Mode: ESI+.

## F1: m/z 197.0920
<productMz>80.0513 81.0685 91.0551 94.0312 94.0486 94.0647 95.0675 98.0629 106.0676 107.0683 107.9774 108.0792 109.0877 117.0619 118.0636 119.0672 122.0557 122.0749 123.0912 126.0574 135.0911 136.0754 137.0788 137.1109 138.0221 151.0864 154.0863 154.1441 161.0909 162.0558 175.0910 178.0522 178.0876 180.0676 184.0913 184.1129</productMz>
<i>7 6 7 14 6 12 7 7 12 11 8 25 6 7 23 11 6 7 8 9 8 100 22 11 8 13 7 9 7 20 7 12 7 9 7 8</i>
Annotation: Ion C9H13N2O3+, likely [M+H]+ of C9H12N2O3; structure open. (p = 0.95). It comes off at 135 s.
Peak assignments: 162.0558 = C9H8NO2+ | 154.0863 = C8H12NO2+ | 151.0864 = C8H11N2O+ | 136.0754 = C8H10NO+ | 135.0911 = C8H11N2+ | 123.0912 = C7H11N2+ | 94.0647 = C6H8N+ | 94.0486 = C2H8NO3+ | 91.0551 = C7H7+

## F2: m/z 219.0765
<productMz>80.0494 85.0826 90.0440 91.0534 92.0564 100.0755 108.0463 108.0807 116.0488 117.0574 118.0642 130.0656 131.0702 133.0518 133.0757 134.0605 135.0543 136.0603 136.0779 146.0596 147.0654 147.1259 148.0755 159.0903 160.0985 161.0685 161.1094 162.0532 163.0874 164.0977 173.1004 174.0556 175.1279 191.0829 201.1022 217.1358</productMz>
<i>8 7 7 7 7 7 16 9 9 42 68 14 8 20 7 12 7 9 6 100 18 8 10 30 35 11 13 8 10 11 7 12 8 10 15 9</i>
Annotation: Ion C11H11N2O3+, likely [M+H]+ of C11H10N2O3; structure open. (p = 0.92). It comes off at 146 s.
Peak assignments: 174.0556 = C10H8NO2+ | 163.0874 = C9H11N2O+ | 148.0755 = C9H10NO+ | 146.0596 = C9H8NO+ | 135.0543 = C7H7N2O+ | 134.0605 = C8H8NO+ | 133.0757 = C8H9N2+ | 133.0518 = C8H7NO+• | 130.0656 = C9H8N+ | 118.0642 = C8H8N+ | 117.0574 = C8H7N+• | 116.0488 = C8H6N+ | 91.0534 = C7H7+ | 80.0494 = C5H6N+

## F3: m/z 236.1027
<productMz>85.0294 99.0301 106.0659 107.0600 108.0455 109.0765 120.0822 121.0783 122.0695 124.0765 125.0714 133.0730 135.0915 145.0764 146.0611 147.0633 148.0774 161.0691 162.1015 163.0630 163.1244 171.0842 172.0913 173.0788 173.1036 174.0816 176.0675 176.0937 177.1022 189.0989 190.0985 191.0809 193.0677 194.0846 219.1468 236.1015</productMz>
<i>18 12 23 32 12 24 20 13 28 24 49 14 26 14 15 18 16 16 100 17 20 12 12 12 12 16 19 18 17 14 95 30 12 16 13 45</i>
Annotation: Ion C11H14N3O3+, likely [M+H]+ of C11H13N3O3; structure open. (p = 0.81). It comes off at 153 s.
Peak assignments: 236.1015 = C11H14N3O3+ precursor | 191.0809 = C10H11N2O2+ | 190.0985 = C10H12N3O+ | 177.1022 = C10H13N2O+ | 176.0937 = C10H12N2O+• | 163.0630 = C9H9NO2+• | 162.1015 = C9H12N3+ | 146.0611 = C9H8NO+ | 145.0764 = C9H9N2+ | 135.0915 = C8H11N2+ | 125.0714 = C6H9N2O+ | 124.0765 = C7H10NO+ | 109.0765 = C6H9N2+ | 108.0455 = C6H6NO+ | 107.0600 = C6H7N2+ | 106.0659 = C7H8N+ | 85.0294 = C4H5O2+

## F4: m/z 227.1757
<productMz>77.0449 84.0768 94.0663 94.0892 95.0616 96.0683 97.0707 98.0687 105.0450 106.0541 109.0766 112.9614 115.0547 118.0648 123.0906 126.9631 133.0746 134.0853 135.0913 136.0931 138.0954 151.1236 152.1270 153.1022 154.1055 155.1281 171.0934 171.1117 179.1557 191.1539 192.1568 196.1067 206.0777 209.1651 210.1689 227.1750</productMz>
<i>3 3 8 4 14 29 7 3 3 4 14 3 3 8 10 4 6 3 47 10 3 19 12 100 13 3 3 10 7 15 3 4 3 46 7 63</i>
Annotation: The ion is C12H23N2O2+. (p = 0.99). It comes off at 156 s.
Peak assignments: 227.1750 = C12H23N2O2+ precursor | 209.1651 = C12H21N2O+ | 191.1539 = C12H19N2+ | 171.1117 = C8H15N2O2+ | 153.1022 = C8H13N2O+ | 151.1236 = C9H15N2+ | 123.0906 = C7H11N2+ | 118.0648 = C8H8N+ | 109.0766 = C6H9N2+ | 95.0616 = C5H7N2+ | 94.0663 = C6H8N+

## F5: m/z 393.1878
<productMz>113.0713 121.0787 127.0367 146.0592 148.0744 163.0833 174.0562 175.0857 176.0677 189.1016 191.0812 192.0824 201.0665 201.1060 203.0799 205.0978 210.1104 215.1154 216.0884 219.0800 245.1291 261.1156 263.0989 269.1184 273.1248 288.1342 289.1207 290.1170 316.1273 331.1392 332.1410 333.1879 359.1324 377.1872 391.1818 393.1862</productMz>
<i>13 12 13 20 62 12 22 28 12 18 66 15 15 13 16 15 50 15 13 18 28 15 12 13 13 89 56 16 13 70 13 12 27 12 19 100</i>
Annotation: Unassigned. It comes off at 158 s.

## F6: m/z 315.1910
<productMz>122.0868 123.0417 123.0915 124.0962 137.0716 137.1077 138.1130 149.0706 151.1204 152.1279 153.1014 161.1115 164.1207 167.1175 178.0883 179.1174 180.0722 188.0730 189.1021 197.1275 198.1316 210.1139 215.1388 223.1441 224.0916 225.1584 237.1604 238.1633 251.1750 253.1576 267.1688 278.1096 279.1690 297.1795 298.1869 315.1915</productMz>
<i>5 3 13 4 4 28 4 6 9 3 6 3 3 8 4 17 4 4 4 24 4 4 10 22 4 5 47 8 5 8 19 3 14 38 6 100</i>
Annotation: Ion C15H27N2O5+, likely [M+H]+ of C15H26N2O5; structure open. (p = 0.75). It comes off at 161 s.
Peak assignments: 315.1915 = C15H27N2O5+ precursor | 298.1869 = C15H26N2O4+• | 297.1795 = C15H25N2O4+ | 279.1690 = C15H23N2O3+ | 267.1688 = C14H23N2O3+ | 251.1750 = C14H23N2O2+ | 237.1604 = C13H21N2O2+ | 225.1584 = C12H21N2O2+ | 223.1441 = C12H19N2O2+ | 215.1388 = C10H19N2O3+ | 210.1139 = C11H16NO3+ | 197.1275 = C10H17N2O2+ | 179.1174 = C10H15N2O+ | 167.1175 = C9H15N2O+ | 153.1014 = C8H13N2O+ | 149.0706 = C8H9N2O+ | 137.1077 = C8H13N2+ | 137.0716 = C7H9N2O+ | 123.0915 = C7H11N2+

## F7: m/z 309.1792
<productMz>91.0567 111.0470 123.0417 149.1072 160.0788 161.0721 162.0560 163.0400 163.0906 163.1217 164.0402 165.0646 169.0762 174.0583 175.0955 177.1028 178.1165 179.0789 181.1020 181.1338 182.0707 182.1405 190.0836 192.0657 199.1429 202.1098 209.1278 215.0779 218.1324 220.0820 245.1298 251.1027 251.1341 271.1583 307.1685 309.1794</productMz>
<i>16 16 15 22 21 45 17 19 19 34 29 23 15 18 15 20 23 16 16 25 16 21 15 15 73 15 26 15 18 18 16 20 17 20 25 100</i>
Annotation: No confident match or formula. It comes off at 181 s.

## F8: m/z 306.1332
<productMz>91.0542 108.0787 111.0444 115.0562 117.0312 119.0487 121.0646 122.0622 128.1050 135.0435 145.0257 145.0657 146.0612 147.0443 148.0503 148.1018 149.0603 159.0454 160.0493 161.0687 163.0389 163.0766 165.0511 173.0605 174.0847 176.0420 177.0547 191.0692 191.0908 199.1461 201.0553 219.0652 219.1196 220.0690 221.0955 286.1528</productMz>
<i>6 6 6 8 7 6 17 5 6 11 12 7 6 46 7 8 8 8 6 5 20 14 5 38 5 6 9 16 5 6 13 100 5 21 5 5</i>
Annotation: The ion is C16H20NO5+. (p = 1.00). It comes off at 188 s.
Peak assignments: 219.0652 = C12H11O4+ | 201.0553 = C12H9O3+ | 191.0908 = C8H15O5+ | 191.0692 = C11H11O3+ | 177.0547 = C10H9O3+ | 173.0605 = C11H9O2+ | 163.0389 = C9H7O3+ | 149.0603 = C9H9O2+ | 147.0443 = C9H7O2+ | 145.0657 = C10H9O+ | 135.0435 = C8H7O2+ | 121.0646 = C8H9O+ | 119.0487 = C8H7O+ | 111.0444 = C6H7O2+ | 91.0542 = C7H7+

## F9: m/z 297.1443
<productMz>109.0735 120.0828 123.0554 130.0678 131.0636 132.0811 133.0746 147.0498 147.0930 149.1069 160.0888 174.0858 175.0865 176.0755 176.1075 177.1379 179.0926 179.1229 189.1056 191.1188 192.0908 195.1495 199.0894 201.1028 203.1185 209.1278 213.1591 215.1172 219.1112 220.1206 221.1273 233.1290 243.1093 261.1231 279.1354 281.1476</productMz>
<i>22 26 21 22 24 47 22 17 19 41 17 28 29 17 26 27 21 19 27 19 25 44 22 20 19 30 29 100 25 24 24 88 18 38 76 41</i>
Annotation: Tentative composition C14H21N2O5+. (p = 0.70). It comes off at 206 s.
Peak assignments: 279.1354 = C14H19N2O4+ | 261.1231 = C14H17N2O3+ | 243.1093 = C11H17NO5+• | 233.1290 = C13H17N2O2+ | 221.1273 = C12H17N2O2+ | 220.1206 = C12H16N2O2+• | 219.1112 = C12H15N2O2+ | 215.1172 = C13H15N2O+ | 213.1591 = C11H21N2O2+ | 209.1278 = C11H17N2O2+ | 203.1185 = C12H15N2O+ | 201.1028 = C12H13N2O+ | 195.1495 = C11H19N2O+ | 191.1188 = C11H15N2O+ | 179.0926 = C7H15O5+ | 177.1379 = C11H17N2+ | 176.1075 = C11H14NO+ | 175.0865 = C10H11N2O+ | 160.0888 = C11H12O+• | 149.1069 = C9H13N2+ | 132.0811 = C9H10N+ | 123.0554 = C6H7N2O+

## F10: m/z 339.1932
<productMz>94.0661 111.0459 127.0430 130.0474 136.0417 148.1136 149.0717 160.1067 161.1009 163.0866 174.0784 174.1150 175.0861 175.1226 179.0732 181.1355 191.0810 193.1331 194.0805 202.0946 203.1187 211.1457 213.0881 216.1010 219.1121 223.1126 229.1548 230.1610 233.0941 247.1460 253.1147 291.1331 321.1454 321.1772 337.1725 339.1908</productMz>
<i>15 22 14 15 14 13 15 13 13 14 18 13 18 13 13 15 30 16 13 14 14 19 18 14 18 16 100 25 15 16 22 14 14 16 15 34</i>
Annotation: Unassigned. It comes off at 212 s.

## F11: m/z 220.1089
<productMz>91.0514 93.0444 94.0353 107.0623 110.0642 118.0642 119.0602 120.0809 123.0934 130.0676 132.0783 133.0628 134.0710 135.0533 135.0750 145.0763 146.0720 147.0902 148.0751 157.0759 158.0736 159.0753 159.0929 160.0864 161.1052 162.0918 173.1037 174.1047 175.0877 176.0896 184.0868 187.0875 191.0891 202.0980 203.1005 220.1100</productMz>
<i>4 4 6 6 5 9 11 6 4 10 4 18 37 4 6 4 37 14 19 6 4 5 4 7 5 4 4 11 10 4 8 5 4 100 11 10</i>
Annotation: Ion C11H14N3O2+, likely [M+H]+ of C11H13N3O2; structure open. (p = 0.96). It comes off at 214 s.
Peak assignments: 220.1100 = C11H14N3O2+ precursor | 202.0980 = C11H12N3O+ | 184.0868 = C11H10N3+ | 175.0877 = C10H11N2O+ | 160.0864 = C9H10N3+ | 157.0759 = C10H9N2+ | 148.0751 = C9H10NO+ | 146.0720 = C8H8N3+ | 134.0710 = C7H8N3+ | 133.0628 = C7H7N3+• | 120.0809 = C8H10N+ | 119.0602 = C7H7N2+ | 118.0642 = C8H8N+

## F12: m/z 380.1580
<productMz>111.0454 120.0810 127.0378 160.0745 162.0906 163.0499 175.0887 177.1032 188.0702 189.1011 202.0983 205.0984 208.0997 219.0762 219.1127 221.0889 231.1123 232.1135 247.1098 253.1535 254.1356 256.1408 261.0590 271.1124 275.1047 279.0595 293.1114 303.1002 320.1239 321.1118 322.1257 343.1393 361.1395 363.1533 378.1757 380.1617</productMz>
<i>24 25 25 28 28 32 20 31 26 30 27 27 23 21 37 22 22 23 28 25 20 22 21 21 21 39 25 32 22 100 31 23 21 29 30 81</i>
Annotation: Unassigned. It comes off at 216 s.

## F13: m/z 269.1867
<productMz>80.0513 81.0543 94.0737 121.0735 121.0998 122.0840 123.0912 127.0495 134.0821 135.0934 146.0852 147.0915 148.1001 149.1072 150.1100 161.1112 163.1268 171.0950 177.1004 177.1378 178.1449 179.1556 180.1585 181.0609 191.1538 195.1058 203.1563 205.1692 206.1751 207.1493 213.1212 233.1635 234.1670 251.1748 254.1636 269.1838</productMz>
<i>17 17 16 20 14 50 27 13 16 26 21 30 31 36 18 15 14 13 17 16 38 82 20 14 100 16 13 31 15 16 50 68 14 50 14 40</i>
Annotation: Ion C14H25N2O3+, likely [M+H]+ of C14H24N2O3; structure open. (p = 0.95). It comes off at 318 s.
Peak assignments: 269.1838 = C14H25N2O3+ precursor | 254.1636 = C13H22N2O3+• | 251.1748 = C14H23N2O2+ | 233.1635 = C14H21N2O+ | 207.1493 = C12H19N2O+ | 205.1692 = C13H21N2+ | 191.1538 = C12H19N2+ | 178.1449 = C8H20NO3+ | 177.1378 = C11H17N2+ | 149.1072 = C9H13N2+ | 148.1001 = C9H12N2+• | 147.0915 = C9H11N2+ | 134.0821 = C5H12NO3+ | 127.0495 = C5H7N2O2+ | 123.0912 = C7H11N2+ | 122.0840 = C7H10N2+• | 121.0998 = C9H13+

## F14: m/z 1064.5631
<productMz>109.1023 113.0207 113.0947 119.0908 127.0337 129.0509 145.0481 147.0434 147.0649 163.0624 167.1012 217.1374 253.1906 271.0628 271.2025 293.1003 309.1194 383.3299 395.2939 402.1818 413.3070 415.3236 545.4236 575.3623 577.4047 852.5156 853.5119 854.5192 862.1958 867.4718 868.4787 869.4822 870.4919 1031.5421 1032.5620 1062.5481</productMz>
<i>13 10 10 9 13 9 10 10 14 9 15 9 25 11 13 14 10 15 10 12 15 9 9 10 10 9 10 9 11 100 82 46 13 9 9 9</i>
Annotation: The ion is C51H86NO22+. Likely class: Steroids and steroid derivatives. (p = 0.95). It comes off at 347 s.
Peak assignments: 870.4919 = C37H76NO21+ | 867.4718 = C45H71O16+ | 395.2939 = C27H39O2+ | 383.3299 = C27H43O+ | 309.1194 = C12H21O9+ | 293.1003 = C15H17O6+ | 147.0649 = C6H11O4+ | 147.0434 = C9H7O2+ | 109.1023 = C8H13+

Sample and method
Sample origin: Solanum tuberosum
Instrument: maXis Impact
Method: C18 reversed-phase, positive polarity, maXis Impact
Material: potato tuber
Treatment: Chips
Strain: All Red
Flesh color: Red
Title: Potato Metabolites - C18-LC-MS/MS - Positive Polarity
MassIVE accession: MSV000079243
